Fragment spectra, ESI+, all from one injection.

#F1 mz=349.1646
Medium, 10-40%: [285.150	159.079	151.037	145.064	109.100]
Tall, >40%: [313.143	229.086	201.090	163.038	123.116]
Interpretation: Assigned ions: 229.086 C14H13O3+, 123.116 C9H15+. C19H25O6+; most likely C19H24O6 as [M+H]+. No structure assigned. (p = 0.92). Eluted at 4.5 min.

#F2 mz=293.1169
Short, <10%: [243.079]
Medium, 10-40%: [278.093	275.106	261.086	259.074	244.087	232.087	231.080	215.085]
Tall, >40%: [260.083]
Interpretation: Assigned ions: 275.106 C19H15O2+, 259.074 C18H11O2+, 231.080 C17H11O+, 215.085 C17H11+. C19H17O3+; most likely C19H16O3 as [M+H]+. No structure assigned. (p = 0.95). Eluted at 4.6 min.

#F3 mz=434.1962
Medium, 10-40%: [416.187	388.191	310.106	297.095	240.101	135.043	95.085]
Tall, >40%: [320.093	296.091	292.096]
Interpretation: Main product ions: 388.191 C25H26NO3+, 310.106 C18H16NO4+, 296.091 C17H14NO4+, 292.096 C18H14NO3+, 135.043 C8H7O2+, 95.085 C7H11+. Composition C26H28NO5+; not identified further. (p = 0.97). Eluted at 4.6 min.

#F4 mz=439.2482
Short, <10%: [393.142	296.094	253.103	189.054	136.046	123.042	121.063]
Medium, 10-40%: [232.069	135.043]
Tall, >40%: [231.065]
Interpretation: Composition C27H35O5+; not identified further. Another ion of the same compound would help confirm this. (p = 0.92). Eluted at 4.5 min.

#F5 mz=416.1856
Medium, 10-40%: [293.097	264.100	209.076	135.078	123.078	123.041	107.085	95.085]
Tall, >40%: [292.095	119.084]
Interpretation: Composition C26H26NO4+; not identified further. Another ion of the same compound would help confirm this. (p = 0.94). Eluted at 4.6 min.

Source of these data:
Species: Atrocalyx asturiensis
MS platform: impact HD
Preparation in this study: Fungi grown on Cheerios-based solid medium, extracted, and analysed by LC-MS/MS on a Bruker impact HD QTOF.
Medium: Cheerios-based medium
Material: fungal culture extract
Title: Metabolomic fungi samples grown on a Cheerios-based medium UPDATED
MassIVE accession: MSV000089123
